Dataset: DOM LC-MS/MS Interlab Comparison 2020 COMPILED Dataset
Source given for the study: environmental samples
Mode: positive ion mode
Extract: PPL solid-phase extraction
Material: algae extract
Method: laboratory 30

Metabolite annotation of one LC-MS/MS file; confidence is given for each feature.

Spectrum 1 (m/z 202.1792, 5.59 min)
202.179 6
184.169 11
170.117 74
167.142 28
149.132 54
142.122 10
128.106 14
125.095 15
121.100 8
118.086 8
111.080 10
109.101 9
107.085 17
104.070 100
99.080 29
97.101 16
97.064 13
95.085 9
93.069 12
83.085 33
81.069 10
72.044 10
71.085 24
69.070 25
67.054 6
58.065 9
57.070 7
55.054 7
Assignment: The ion is C11H24NO2+. (p = 1.00).
Peak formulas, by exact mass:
m/z 55.054 C4H7+ loss of C7H17NO2
m/z 57.070 C4H9+ loss of C7H15NO2
m/z 67.054 C5H7+ loss of C6H17NO2
m/z 69.070 C5H9+ loss of C6H15NO2
m/z 71.085 C5H11+ loss of C6H13NO2
m/z 81.069 C6H9+ loss of C5H15NO2
m/z 83.085 C6H11+ loss of C5H13NO2
m/z 93.069 C7H9+ loss of C4H15NO2
m/z 95.085 C7H11+ loss of C4H13NO2
m/z 97.064 C6H9O+ loss of C5H15NO
m/z 97.101 C7H13+ loss of C4H11NO2
m/z 99.080 C6H11O+ loss of C5H13NO
m/z 107.085 C8H11+ loss of C3H13NO2
m/z 109.101 C8H13+ loss of C3H11NO2
m/z 111.080 C7H11O+ loss of C4H13NO
m/z 121.100 C9H13+ loss of C2H11NO2
m/z 125.095 C8H13O+ loss of C3H11NO
m/z 149.132 C11H17+ loss of 2 H2O + NH3
m/z 167.142 C11H19O+ loss of H2O + NH3
m/z 184.169 C11H22NO+ loss of H2O
m/z 202.179 precursor

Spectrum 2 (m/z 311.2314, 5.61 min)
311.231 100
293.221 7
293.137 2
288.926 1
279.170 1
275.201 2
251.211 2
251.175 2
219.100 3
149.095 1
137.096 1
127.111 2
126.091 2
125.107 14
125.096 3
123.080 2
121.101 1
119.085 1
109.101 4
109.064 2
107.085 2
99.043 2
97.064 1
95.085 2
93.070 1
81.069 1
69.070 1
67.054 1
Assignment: C17H31N2O3+ fits the precursor and fragments; [M+H]+ of C17H30N2O3. Structure not assigned.
Peak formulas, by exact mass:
m/z 67.054 C5H7+
m/z 69.070 C5H9+
m/z 81.069 C6H9+
m/z 93.070 C7H9+
m/z 95.085 C7H11+
m/z 97.064 C6H9O+
m/z 99.043 C5H7O2+
m/z 107.085 C8H11+
m/z 109.064 C7H9O+
m/z 109.101 C8H13+
m/z 119.085 C9H11+ loss of C8H20N2O3
m/z 121.101 C9H13+ loss of C8H18N2O3
m/z 123.080 C8H11O+ loss of C9H20N2O2
m/z 125.096 C8H13O+ loss of C9H18N2O2
m/z 125.107 C7H13N2+ loss of C10H18O3
m/z 126.091 C7H12NO+ loss of C10H19NO2
m/z 137.096 C9H13O+ loss of C8H18N2O2
m/z 149.095 C10H13O+ loss of C7H18N2O2
m/z 251.211 C15H27N2O+ loss of C2H4O2
m/z 293.221 C17H29N2O2+ loss of H2O
m/z 311.231 precursor

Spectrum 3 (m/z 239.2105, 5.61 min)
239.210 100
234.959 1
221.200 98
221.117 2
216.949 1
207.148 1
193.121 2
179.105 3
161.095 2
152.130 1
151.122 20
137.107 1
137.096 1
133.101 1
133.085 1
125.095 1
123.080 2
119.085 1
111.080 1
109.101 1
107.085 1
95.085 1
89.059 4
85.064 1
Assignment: C14H27N2O+; most likely C14H26N2O as [M+H]+. No structure assigned. (p = 0.94).
Peak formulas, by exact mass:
m/z 151.122 C9H15N2+ loss of C5H12O
m/z 221.200 C14H25N2+ loss of H2O
m/z 239.210 precursor
